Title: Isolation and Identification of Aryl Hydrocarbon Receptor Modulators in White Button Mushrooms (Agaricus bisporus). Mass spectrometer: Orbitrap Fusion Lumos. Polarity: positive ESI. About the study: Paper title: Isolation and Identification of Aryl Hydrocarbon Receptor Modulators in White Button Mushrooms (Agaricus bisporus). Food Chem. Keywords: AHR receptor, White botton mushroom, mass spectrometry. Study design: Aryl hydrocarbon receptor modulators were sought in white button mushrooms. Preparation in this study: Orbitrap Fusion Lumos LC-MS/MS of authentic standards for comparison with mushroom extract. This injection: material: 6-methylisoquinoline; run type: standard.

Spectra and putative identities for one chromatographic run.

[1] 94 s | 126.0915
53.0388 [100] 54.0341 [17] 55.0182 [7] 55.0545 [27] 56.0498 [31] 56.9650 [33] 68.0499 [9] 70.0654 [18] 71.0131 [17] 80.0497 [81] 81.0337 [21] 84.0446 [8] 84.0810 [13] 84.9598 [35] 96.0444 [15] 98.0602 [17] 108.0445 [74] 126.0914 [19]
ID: The ion is C7H12NO+. Confidence 0.95.
Peak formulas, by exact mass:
- 53.0388 C4H5+ (loss of C3H7NO)
- 54.0341 C3H4N+ (loss of C4H8O)
- 55.0182 C3H3O+ (loss of C4H9N)
- 55.0545 C4H7+ (loss of C3H5NO)
- 56.0498 C3H6N+ (loss of C4H6O)
- 68.0499 C4H6N+ (loss of C3H6O)
- 70.0654 C4H8N+ (loss of C3H4O)
- 80.0497 C5H6N+ (loss of C2H6O)
- 81.0337 C5H5O+ (loss of C2H7N)
- 84.0446 C4H6NO+ (loss of C3H6)
- 84.0810 C5H10N+ (loss of C2H2O)
- 96.0444 C5H6NO+ (loss of C2H6)
- 98.0602 C5H8NO+ (loss of C2H4)
- 126.0914 C7H12NO+ (precursor)

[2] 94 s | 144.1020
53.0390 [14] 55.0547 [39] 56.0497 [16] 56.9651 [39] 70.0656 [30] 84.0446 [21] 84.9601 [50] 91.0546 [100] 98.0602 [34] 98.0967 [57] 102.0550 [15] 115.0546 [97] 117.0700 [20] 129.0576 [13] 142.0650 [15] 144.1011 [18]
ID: The ion is C7H14NO2+. Confidence 0.99.
Peak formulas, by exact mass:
- 53.0390 C4H5+ (loss of C3H9NO2)
- 55.0547 C4H7+ (loss of C3H7NO2)
- 56.0497 C3H6N+ (loss of C4H8O2)
- 70.0656 C4H8N+ (loss of C3H6O2)
- 84.0446 C4H6NO+ (loss of C3H8O)
- 91.0546 C7H7+ (loss of 2 H2O + NH3)
- 98.0602 C5H8NO+ (loss of C2H6O)
- 98.0967 C6H12N+ (loss of CH2O2)
- 102.0550 C4H8NO2+ (loss of C3H6)
- 144.1011 C7H14NO2+ (precursor)

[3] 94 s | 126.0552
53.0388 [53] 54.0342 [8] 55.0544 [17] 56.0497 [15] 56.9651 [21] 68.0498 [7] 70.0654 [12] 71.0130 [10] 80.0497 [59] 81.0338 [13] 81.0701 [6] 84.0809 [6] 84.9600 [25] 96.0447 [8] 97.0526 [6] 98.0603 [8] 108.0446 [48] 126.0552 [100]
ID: C6H8NO2+; most likely C6H7NO2 as [M+H]+. No structure assigned. Confidence 0.75.
Ranked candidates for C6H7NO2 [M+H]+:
- 5% 2-methyl-4H-1,4-oxazepin-5-one, CC1=CNC(=O)C=CO1
- 4% 5-hydroxy-2-methyl-3H-pyridin-4-one, CC1=NC=C(O)C(=O)C1
- 3% 5-hydroxy-6-methyl-3H-pyridin-4-one, CC1=C(O)C(=O)CC=N1
- 88% none of these
Peak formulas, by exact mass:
- 53.0388 C4H5+ (loss of C2H3NO2)
- 54.0342 C3H4N+ (loss of C3H4O2)
- 55.0544 C4H7+ (loss of C2HNO2)
- 56.0497 C3H6N+ (loss of C3H2O2)
- 68.0498 C4H6N+ (loss of C2H2O2)
- 70.0654 C4H8N+ (loss of C2O2)
- 71.0130 C3H3O2+ (loss of C3H5N)
- 80.0497 C5H6N+ (loss of CH2O2)
- 81.0338 C5H5O+ (loss of CH3NO)
- 96.0447 C5H6NO+ (loss of CH2O)
- 98.0603 C5H8NO+ (loss of CO)
- 108.0446 C6H6NO+ (loss of H2O)
- 126.0552 C6H8NO2+ (precursor)

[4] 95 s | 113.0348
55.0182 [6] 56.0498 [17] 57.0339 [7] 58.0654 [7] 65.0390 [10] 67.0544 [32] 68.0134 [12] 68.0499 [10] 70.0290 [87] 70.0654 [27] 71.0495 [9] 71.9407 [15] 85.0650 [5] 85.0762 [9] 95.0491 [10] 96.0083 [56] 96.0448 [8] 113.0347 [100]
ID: C4H5N2O2+; most likely C4H4N2O2 as [M+H]+. No structure assigned. Confidence 0.96.
Ranked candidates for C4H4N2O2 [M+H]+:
- 37% Uracil, O=c1cc[nH]c(=O)[nH]1
- 63% none of these
Peak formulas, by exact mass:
- 55.0182 C3H3O+ (loss of CH2N2O)
- 57.0339 C3H5O+ (loss of CN2O)
- 68.0134 C3H2NO+ (loss of CH3NO)
- 70.0290 C3H4NO+ (loss of HNCO)
- 96.0083 C4H2NO2+ (loss of NH3)
- 113.0347 C4H5N2O2+ (precursor)

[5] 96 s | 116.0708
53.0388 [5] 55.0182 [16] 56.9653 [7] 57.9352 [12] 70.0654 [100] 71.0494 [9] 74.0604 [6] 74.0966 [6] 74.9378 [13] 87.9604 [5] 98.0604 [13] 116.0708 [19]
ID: C5H10NO2+; most likely C5H9NO2 as [M+H]+. No structure assigned. Confidence 0.89.
Ranked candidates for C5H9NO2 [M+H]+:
- 23% Proline, O=C(O)C1CCCN1
- 6% 4-iminopentanoic acid, CC(=N)CCC(=O)O
- 71% none of these
Peak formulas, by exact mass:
- 53.0388 C4H5+ (loss of CH5NO2)
- 55.0182 C3H3O+ (loss of C2H7NO)
- 70.0654 C4H8N+ (loss of CH2O2)
- 71.0494 C4H7O+ (loss of CH3NO)
- 74.0604 C3H8NO+ (loss of C2H2O)
- 98.0604 C5H8NO+ (loss of H2O)
- 116.0708 C5H10NO2+ (precursor)

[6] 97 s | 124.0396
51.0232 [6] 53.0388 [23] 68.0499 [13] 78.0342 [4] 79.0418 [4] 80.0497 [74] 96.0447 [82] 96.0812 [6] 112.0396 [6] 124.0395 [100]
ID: [M+H]+, C6H5NO2, O=C(O)c1cccnc1, nicotinic acid [level 2] Alternative with the same formula: Isonicotinic acid (O=C(O)c1ccncc1). (Organoheterocyclic compounds / Pyridines and derivatives).
Peak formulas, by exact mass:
- 53.0388 C4H5+ (loss of C2HNO2)
- 68.0499 C4H6N+ (loss of C2O2)
- 78.0342 C5H4N+ (loss of CH2O2)
- 80.0497 C5H6N+ (loss of CO2)
- 96.0447 C5H6NO+ (loss of CO)
- 124.0395 C6H6NO2+ (precursor)

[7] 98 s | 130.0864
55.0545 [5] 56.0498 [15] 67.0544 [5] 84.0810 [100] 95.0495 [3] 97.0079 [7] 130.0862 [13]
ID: C6H12NO2+; most likely C6H11NO2 as [M+H]+. No structure assigned. Likely class: Carboxylic acids and derivatives. Confidence 0.97.
Ranked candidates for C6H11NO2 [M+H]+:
- 19% Pipecolic acid, O=C(O)C1CCCCN1
- 4% cycloleucine, NC1(C(=O)O)CCCC1
- 4% N-Methyl-L-proline, CN1CCCC1C(=O)O
- 73% none of these
Peak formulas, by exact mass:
- 55.0545 C4H7+ (loss of C2H5NO2)
- 56.0498 C3H6N+ (loss of C3H6O2)
- 67.0544 C5H7+ (loss of CH5NO2)
- 84.0810 C5H10N+ (loss of CH2O2)
- 130.0862 C6H12NO2+ (precursor)

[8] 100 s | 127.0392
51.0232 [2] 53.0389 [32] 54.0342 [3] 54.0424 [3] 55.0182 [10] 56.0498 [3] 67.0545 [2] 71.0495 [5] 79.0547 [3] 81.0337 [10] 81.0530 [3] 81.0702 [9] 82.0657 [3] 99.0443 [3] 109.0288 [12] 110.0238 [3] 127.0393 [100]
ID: The ion is C6H7O3+. Likely class: Pyrans. Confidence 1.00.
Peak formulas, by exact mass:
- 51.0232 C4H3+ (loss of C2H4O3)
- 53.0389 C4H5+ (loss of C2H2O3)
- 55.0182 C3H3O+ (loss of C3H4O2)
- 71.0495 C4H7O+ (loss of C2O2)
- 81.0337 C5H5O+ (loss of CH2O2)
- 99.0443 C5H7O2+ (loss of CO)
- 109.0288 C6H5O2+ (loss of H2O)
- 127.0393 C6H7O3+ (precursor)

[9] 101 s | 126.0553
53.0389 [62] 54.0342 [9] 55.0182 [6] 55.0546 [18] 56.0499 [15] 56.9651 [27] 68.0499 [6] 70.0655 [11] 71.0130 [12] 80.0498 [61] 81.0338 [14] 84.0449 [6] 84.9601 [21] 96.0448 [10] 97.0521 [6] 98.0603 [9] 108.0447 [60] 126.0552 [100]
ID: C6H8NO2+; most likely C6H7NO2 as [M+H]+. No structure assigned. Confidence 0.74.
Ranked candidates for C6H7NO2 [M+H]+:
- 5% 2-methyl-4H-1,4-oxazepin-5-one, CC1=CNC(=O)C=CO1
- 4% 5-hydroxy-2-methyl-3H-pyridin-4-one, CC1=NC=C(O)C(=O)C1
- 3% 5-hydroxy-6-methyl-3H-pyridin-4-one, CC1=C(O)C(=O)CC=N1
- 88% none of these
Peak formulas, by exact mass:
- 53.0389 C4H5+ (loss of C2H3NO2)
- 54.0342 C3H4N+ (loss of C3H4O2)
- 55.0182 C3H3O+ (loss of C3H5NO)
- 55.0546 C4H7+ (loss of C2HNO2)
- 56.0499 C3H6N+ (loss of C3H2O2)
- 68.0499 C4H6N+ (loss of C2H2O2)
- 70.0655 C4H8N+ (loss of C2O2)
- 71.0130 C3H3O2+ (loss of C3H5N)
- 80.0498 C5H6N+ (loss of CH2O2)
- 81.0338 C5H5O+ (loss of CH3NO)
- 84.0449 C4H6NO+ (loss of C2H2O)
- 96.0448 C5H6NO+ (loss of CH2O)
- 98.0603 C5H8NO+ (loss of CO)
- 108.0447 C6H6NO+ (loss of H2O)
- 126.0552 C6H8NO2+ (precursor)

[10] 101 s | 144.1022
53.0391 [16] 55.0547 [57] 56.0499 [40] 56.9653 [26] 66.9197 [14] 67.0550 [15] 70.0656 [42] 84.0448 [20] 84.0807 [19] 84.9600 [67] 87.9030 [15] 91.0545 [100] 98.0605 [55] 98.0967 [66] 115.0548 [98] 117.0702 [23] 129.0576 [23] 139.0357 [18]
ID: The ion is C7H14NO2+. Confidence 0.99.
Peak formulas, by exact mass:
- 53.0391 C4H5+ (loss of C3H9NO2)
- 55.0547 C4H7+ (loss of C3H7NO2)
- 56.0499 C3H6N+ (loss of C4H8O2)
- 67.0550 C5H7+ (loss of C2H7NO2)
- 70.0656 C4H8N+ (loss of C3H6O2)
- 84.0448 C4H6NO+ (loss of C3H8O)
- 84.0807 C5H10N+ (loss of C2H4O2)
- 91.0545 C7H7+ (loss of 2 H2O + NH3)
- 98.0605 C5H8NO+ (loss of C2H6O)
- 98.0967 C6H12N+ (loss of CH2O2)

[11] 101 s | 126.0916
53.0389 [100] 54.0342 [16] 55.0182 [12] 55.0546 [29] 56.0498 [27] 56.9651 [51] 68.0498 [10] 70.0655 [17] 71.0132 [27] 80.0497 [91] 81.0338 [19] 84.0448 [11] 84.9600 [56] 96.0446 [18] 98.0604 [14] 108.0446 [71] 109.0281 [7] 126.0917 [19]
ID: The ion is C7H12NO+. Confidence 0.95.
Peak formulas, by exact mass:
- 53.0389 C4H5+ (loss of C3H7NO)
- 54.0342 C3H4N+ (loss of C4H8O)
- 55.0182 C3H3O+ (loss of C4H9N)
- 55.0546 C4H7+ (loss of C3H5NO)
- 56.0498 C3H6N+ (loss of C4H6O)
- 68.0498 C4H6N+ (loss of C3H6O)
- 70.0655 C4H8N+ (loss of C3H4O)
- 80.0497 C5H6N+ (loss of C2H6O)
- 81.0338 C5H5O+ (loss of C2H7N)
- 84.0448 C4H6NO+ (loss of C3H6)
- 96.0446 C5H6NO+ (loss of C2H6)
- 98.0604 C5H8NO+ (loss of C2H4)
- 126.0917 C7H12NO+ (precursor)

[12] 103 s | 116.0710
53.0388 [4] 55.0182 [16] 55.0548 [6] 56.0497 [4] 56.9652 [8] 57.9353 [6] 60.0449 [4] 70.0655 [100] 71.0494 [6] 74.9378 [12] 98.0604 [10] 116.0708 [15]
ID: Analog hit: 5-aminolevulinic acid | NCC(=O)CCC(=O)O | [M+H]+ | delta -15.9949 | -O. Likely C5H9NO2, observed as [M+H]+. Treat the relationship as a lead only.
Peak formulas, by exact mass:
- 53.0388 C4H5+ (loss of CH5NO2)
- 55.0182 C3H3O+ (loss of C2H7NO)
- 55.0548 C4H7+ (loss of CH3NO2)
- 56.0497 C3H6N+ (loss of C2H4O2)
- 60.0449 C2H6NO+ (loss of C3H4O)
- 70.0655 C4H8N+ (loss of CH2O2)
- 71.0494 C4H7O+ (loss of CH3NO)
- 98.0604 C5H8NO+ (loss of H2O)
- 116.0708 C5H10NO2+ (precursor)

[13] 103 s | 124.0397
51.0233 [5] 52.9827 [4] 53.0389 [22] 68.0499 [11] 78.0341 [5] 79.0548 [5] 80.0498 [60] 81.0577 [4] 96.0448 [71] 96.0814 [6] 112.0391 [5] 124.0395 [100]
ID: Level 2: nicotinic acid | C6H5NO2 | [M+H]+ | C(=O)(O)c1cccnc1 Alternative with the same formula: Isonicotinic acid (O=C(O)c1ccncc1). (Organoheterocyclic compounds > Pyridines and derivatives).
Peak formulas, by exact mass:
- 53.0389 C4H5+ (loss of C2HNO2)
- 68.0499 C4H6N+ (loss of C2O2)
- 78.0341 C5H4N+ (loss of CH2O2)
- 80.0498 C5H6N+ (loss of CO2)
- 96.0448 C5H6NO+ (loss of CO)
- 124.0395 C6H6NO2+ (precursor)

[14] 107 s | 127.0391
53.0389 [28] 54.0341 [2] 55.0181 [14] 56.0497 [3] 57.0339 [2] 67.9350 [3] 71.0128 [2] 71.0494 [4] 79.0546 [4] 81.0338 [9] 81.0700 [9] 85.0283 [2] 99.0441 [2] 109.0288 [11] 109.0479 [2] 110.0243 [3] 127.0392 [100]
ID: The ion is C6H7O3+. Likely class: Pyrans. Confidence 1.00.
Peak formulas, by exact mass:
- 53.0389 C4H5+ (loss of C2H2O3)
- 55.0181 C3H3O+ (loss of C3H4O2)
- 57.0339 C3H5O+ (loss of C3H2O2)
- 71.0128 C3H3O2+ (loss of C3H4O)
- 71.0494 C4H7O+ (loss of C2O2)
- 81.0338 C5H5O+ (loss of CH2O2)
- 85.0283 C4H5O2+ (loss of C2H2O)
- 99.0441 C5H7O2+ (loss of CO)
- 109.0288 C6H5O2+ (loss of H2O)
- 127.0392 C6H7O3+ (precursor)

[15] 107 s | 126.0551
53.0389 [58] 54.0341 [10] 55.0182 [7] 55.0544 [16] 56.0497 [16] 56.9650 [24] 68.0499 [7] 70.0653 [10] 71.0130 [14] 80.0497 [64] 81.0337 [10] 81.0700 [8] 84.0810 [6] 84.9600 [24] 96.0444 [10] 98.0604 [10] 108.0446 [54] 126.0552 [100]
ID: C6H8NO2+; most likely C6H7NO2 as [M+H]+. No structure assigned. Confidence 0.74.
Ranked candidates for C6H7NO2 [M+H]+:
- 5% 2-methyl-4H-1,4-oxazepin-5-one, CC1=CNC(=O)C=CO1
- 4% 5-hydroxy-2-methyl-3H-pyridin-4-one, CC1=NC=C(O)C(=O)C1
- 3% 5-hydroxy-6-methyl-3H-pyridin-4-one, CC1=C(O)C(=O)CC=N1
- 88% none of these
Peak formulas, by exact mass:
- 53.0389 C4H5+ (loss of C2H3NO2)
- 54.0341 C3H4N+ (loss of C3H4O2)
- 55.0182 C3H3O+ (loss of C3H5NO)
- 55.0544 C4H7+ (loss of C2HNO2)
- 56.0497 C3H6N+ (loss of C3H2O2)
- 68.0499 C4H6N+ (loss of C2H2O2)
- 70.0653 C4H8N+ (loss of C2O2)
- 71.0130 C3H3O2+ (loss of C3H5N)
- 80.0497 C5H6N+ (loss of CH2O2)
- 81.0337 C5H5O+ (loss of CH3NO)
- 96.0444 C5H6NO+ (loss of CH2O)
- 98.0604 C5H8NO+ (loss of CO)
- 108.0446 C6H6NO+ (loss of H2O)
- 126.0552 C6H8NO2+ (precursor)

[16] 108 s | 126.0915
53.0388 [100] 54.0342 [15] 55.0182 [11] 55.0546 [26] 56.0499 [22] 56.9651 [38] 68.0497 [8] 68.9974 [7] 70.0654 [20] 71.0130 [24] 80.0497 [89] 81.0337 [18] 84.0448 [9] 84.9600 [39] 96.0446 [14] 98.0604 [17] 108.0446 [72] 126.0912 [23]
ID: The ion is C7H12NO+. Confidence 0.95.
Peak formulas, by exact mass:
- 53.0388 C4H5+ (loss of C3H7NO)
- 54.0342 C3H4N+ (loss of C4H8O)
- 55.0182 C3H3O+ (loss of C4H9N)
- 55.0546 C4H7+ (loss of C3H5NO)
- 56.0499 C3H6N+ (loss of C4H6O)
- 68.0497 C4H6N+ (loss of C3H6O)
- 70.0654 C4H8N+ (loss of C3H4O)
- 80.0497 C5H6N+ (loss of C2H6O)
- 81.0337 C5H5O+ (loss of C2H7N)
- 84.0448 C4H6NO+ (loss of C3H6)
- 96.0446 C5H6NO+ (loss of C2H6)
- 98.0604 C5H8NO+ (loss of C2H4)
- 126.0912 C7H12NO+ (precursor)

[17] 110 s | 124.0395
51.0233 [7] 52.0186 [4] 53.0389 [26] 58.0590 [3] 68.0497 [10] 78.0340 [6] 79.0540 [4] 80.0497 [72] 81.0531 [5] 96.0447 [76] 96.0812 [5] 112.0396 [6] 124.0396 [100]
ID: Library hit: nicotinic acid; C6H5NO2; [M+H]+; O=C(O)c1cccnc1. Alternative with the same formula: Isonicotinic acid (O=C(O)c1ccncc1). Belongs to Organoheterocyclic compounds > Pyridines and derivatives.
Peak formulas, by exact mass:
- 52.0186 C3H2N+ (loss of C3H4O2)
- 53.0389 C4H5+ (loss of C2HNO2)
- 68.0497 C4H6N+ (loss of C2O2)
- 78.0340 C5H4N+ (loss of CH2O2)
- 80.0497 C5H6N+ (loss of CO2)
- 96.0447 C5H6NO+ (loss of CO)
- 124.0396 C6H6NO2+ (precursor)

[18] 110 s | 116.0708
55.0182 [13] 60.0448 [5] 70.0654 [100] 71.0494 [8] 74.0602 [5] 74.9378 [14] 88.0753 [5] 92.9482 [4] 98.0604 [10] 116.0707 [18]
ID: C5H10NO2+; most likely C5H9NO2 as [M+H]+. No structure assigned. Confidence 0.90.
Ranked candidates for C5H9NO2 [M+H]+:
- 23% Proline, O=C(O)C1CCCN1
- 6% 4-iminopentanoic acid, CC(=N)CCC(=O)O
- 71% none of these
Peak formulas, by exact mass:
- 55.0182 C3H3O+ (loss of C2H7NO)
- 60.0448 C2H6NO+ (loss of C3H4O)
- 70.0654 C4H8N+ (loss of CH2O2)
- 71.0494 C4H7O+ (loss of CH3NO)
- 74.0602 C3H8NO+ (loss of C2H2O)
- 88.0753 C4H10NO+ (loss of CO)
- 98.0604 C5H8NO+ (loss of H2O)
- 116.0707 C5H10NO2+ (precursor)

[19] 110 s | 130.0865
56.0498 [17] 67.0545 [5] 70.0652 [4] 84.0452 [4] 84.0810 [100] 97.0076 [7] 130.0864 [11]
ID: C6H12NO2+; most likely C6H11NO2 as [M+H]+. No structure assigned. Likely class: Carboxylic acids and derivatives. Confidence 0.96.
Ranked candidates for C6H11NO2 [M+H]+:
- 18% Pipecolic acid, O=C(O)C1CCCCN1
- 4% cycloleucine, NC1(C(=O)O)CCCC1
- 4% N-Methyl-L-proline, CN1CCCC1C(=O)O
- 74% none of these
Peak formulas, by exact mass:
- 56.0498 C3H6N+ (loss of C3H6O2)
- 67.0545 C5H7+ (loss of CH5NO2)
- 84.0452 C4H6NO+ (loss of C2H6O)
- 84.0810 C5H10N+ (loss of CH2O2)
- 130.0864 C6H12NO2+ (precursor)

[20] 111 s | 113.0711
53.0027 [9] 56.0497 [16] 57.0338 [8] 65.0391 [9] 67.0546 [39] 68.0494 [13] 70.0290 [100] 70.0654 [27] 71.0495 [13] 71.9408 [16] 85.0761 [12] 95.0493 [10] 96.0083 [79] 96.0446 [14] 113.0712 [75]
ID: The ion is C5H9N2O+. Confidence 0.99.
Ranked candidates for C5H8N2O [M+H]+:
- 6% 4,5-dimethyl-1,5-dihydroimidazol-2-one, CC1=NC(=O)NC1C
- 6% 1-ethenylimidazolidin-2-one, C=CN1CCNC1=O
- 4% 2-methyl-2,3-dihydro-1H-pyrimidin-4-one, CC1NC=CC(=O)N1
- 84% none of these
Peak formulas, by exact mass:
- 53.0027 C3HO+ (loss of C2H8N2)
- 56.0497 C3H6N+ (loss of C2H3NO)
- 57.0338 C3H5O+ (loss of C2H4N2)
- 68.0494 C4H6N+ (loss of CH3NO)
- 70.0290 C3H4NO+ (loss of C2H5N)
- 70.0654 C4H8N+ (loss of HNCO)
- 71.0495 C4H7O+ (loss of CH2N2)
- 85.0761 C4H9N2+ (loss of CO)
- 96.0446 C5H6NO+ (loss of NH3)
- 113.0712 C5H9N2O+ (precursor)

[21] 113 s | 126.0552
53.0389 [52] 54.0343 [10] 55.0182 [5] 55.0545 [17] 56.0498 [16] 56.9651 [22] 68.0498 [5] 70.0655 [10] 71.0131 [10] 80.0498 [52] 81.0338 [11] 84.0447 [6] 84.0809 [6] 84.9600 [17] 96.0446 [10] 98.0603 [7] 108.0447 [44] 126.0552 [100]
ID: C6H8NO2+; most likely C6H7NO2 as [M+H]+. No structure assigned. Confidence 0.74.
Ranked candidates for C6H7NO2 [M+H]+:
- 5% 2-methyl-4H-1,4-oxazepin-5-one, CC1=CNC(=O)C=CO1
- 4% 5-hydroxy-2-methyl-3H-pyridin-4-one, CC1=NC=C(O)C(=O)C1
- 3% 5-hydroxy-6-methyl-3H-pyridin-4-one, CC1=C(O)C(=O)CC=N1
- 88% none of these
Peak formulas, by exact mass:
- 53.0389 C4H5+ (loss of C2H3NO2)
- 54.0343 C3H4N+ (loss of C3H4O2)
- 55.0182 C3H3O+ (loss of C3H5NO)
- 55.0545 C4H7+ (loss of C2HNO2)
- 56.0498 C3H6N+ (loss of C3H2O2)
- 68.0498 C4H6N+ (loss of C2H2O2)
- 70.0655 C4H8N+ (loss of C2O2)
- 71.0131 C3H3O2+ (loss of C3H5N)
- 80.0498 C5H6N+ (loss of CH2O2)
- 81.0338 C5H5O+ (loss of CH3NO)
- 84.0447 C4H6NO+ (loss of C2H2O)
- 96.0446 C5H6NO+ (loss of CH2O)
- 98.0603 C5H8NO+ (loss of CO)
- 108.0447 C6H6NO+ (loss of H2O)
- 126.0552 C6H8NO2+ (precursor)

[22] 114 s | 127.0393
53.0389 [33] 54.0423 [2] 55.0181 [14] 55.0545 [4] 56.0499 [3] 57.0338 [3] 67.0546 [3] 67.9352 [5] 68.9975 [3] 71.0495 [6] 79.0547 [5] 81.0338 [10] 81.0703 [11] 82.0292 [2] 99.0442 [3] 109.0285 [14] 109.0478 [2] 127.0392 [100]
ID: The ion is C6H7O3+. Likely class: Pyrans. Confidence 1.00.
Peak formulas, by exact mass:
- 53.0389 C4H5+ (loss of C2H2O3)
- 55.0181 C3H3O+ (loss of C3H4O2)
- 55.0545 C4H7+ (loss of C2O3)
- 57.0338 C3H5O+ (loss of C3H2O2)
- 68.9975 C3HO2+ (loss of C3H6O)
- 71.0495 C4H7O+ (loss of C2O2)
- 81.0338 C5H5O+ (loss of CH2O2)
- 99.0442 C5H7O2+ (loss of CO)
- 109.0285 C6H5O2+ (loss of H2O)
- 127.0392 C6H7O3+ (precursor)

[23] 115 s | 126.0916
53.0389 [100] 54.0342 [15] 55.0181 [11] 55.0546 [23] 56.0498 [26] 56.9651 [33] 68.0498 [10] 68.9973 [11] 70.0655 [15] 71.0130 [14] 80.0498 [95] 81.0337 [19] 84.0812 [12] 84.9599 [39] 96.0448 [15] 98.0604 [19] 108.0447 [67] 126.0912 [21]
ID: The ion is C7H12NO+. Confidence 0.95.
Peak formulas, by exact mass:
- 53.0389 C4H5+ (loss of C3H7NO)
- 54.0342 C3H4N+ (loss of C4H8O)
- 55.0181 C3H3O+ (loss of C4H9N)
- 55.0546 C4H7+ (loss of C3H5NO)
- 56.0498 C3H6N+ (loss of C4H6O)
- 68.0498 C4H6N+ (loss of C3H6O)
- 70.0655 C4H8N+ (loss of C3H4O)
- 80.0498 C5H6N+ (loss of C2H6O)
- 81.0337 C5H5O+ (loss of C2H7N)
- 84.0812 C5H10N+ (loss of C2H2O)
- 96.0448 C5H6NO+ (loss of C2H6)
- 98.0604 C5H8NO+ (loss of C2H4)
- 126.0912 C7H12NO+ (precursor)

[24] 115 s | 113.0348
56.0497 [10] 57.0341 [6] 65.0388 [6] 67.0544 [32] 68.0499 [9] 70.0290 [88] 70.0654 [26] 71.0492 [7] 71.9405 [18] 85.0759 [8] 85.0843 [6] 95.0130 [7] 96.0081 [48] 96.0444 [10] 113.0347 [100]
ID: C4H5N2O2+; most likely C4H4N2O2 as [M+H]+. No structure assigned. Confidence 0.96.
Ranked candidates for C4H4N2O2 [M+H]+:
- 37% Uracil, O=c1cc[nH]c(=O)[nH]1
- 63% none of these
Peak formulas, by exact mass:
- 57.0341 C3H5O+ (loss of CN2O)
- 70.0290 C3H4NO+ (loss of HNCO)
- 96.0081 C4H2NO2+ (loss of NH3)
- 113.0347 C4H5N2O2+ (precursor)

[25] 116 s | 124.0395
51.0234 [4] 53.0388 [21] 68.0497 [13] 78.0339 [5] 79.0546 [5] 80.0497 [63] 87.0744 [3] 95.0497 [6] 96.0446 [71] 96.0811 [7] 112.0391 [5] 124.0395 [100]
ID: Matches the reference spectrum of nicotinic acid. Formula C6H5NO2, ion [M+H]+, structure O=C(O)c1cccnc1. The spectrum does not separate it from Isonicotinic acid (O=C(O)c1ccncc1). Class: Pyridines and derivatives.
Peak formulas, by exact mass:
- 53.0388 C4H5+ (loss of C2HNO2)
- 68.0497 C4H6N+ (loss of C2O2)
- 78.0339 C5H4N+ (loss of CH2O2)
- 80.0497 C5H6N+ (loss of CO2)
- 96.0446 C5H6NO+ (loss of CO)
- 124.0395 C6H6NO2+ (precursor)

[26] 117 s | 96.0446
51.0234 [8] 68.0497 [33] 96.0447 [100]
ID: The ion is C5H6NO+. Possibly formed in the source. Confidence 0.98.
Peak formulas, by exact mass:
- 51.0234 C4H3+ (loss of CH3NO)
- 68.0497 C4H6N+ (loss of CO)
- 96.0447 C5H6NO+ (precursor)

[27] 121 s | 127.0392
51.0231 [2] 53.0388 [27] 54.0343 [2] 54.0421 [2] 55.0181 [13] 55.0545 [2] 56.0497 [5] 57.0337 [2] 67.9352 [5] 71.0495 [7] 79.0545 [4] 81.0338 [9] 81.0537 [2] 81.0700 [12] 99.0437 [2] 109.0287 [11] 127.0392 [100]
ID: The ion is C6H7O3+. Likely class: Pyrans. Confidence 1.00.
Peak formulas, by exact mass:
- 51.0231 C4H3+ (loss of C2H4O3)
- 53.0388 C4H5+ (loss of C2H2O3)
- 55.0181 C3H3O+ (loss of C3H4O2)
- 55.0545 C4H7+ (loss of C2O3)
- 57.0337 C3H5O+ (loss of C3H2O2)
- 71.0495 C4H7O+ (loss of C2O2)
- 81.0338 C5H5O+ (loss of CH2O2)
- 99.0437 C5H7O2+ (loss of CO)
- 109.0287 C6H5O2+ (loss of H2O)
- 127.0392 C6H7O3+ (precursor)

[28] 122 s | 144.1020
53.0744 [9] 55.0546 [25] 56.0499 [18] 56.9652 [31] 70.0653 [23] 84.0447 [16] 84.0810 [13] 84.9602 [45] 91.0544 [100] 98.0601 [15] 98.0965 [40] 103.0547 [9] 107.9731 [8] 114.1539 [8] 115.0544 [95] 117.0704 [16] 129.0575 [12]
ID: The ion is C7H14NO2+. Confidence 0.99.
Peak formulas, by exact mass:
- 55.0546 C4H7+ (loss of C3H7NO2)
- 56.0499 C3H6N+ (loss of C4H8O2)
- 70.0653 C4H8N+ (loss of C3H6O2)
- 84.0447 C4H6NO+ (loss of C3H8O)
- 84.0810 C5H10N+ (loss of C2H4O2)
- 91.0544 C7H7+ (loss of 2 H2O + NH3)
- 98.0601 C5H8NO+ (loss of C2H6O)
- 98.0965 C6H12N+ (loss of CH2O2)

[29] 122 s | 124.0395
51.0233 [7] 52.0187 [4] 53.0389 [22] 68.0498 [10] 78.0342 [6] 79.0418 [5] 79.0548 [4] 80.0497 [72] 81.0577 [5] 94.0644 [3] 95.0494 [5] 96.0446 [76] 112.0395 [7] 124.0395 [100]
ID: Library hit: nicotinic acid; C6H5NO2; [M+H]+; O=C(O)c1cccnc1. The spectrum does not separate it from Isonicotinic acid (O=C(O)c1ccncc1). (Organoheterocyclic compounds / Pyridines and derivatives).
Peak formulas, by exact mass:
- 52.0187 C3H2N+ (loss of C3H4O2)
- 53.0389 C4H5+ (loss of C2HNO2)
- 68.0498 C4H6N+ (loss of C2O2)
- 78.0342 C5H4N+ (loss of CH2O2)
- 80.0497 C5H6N+ (loss of CO2)
- 96.0446 C5H6NO+ (loss of CO)
- 124.0395 C6H6NO2+ (precursor)
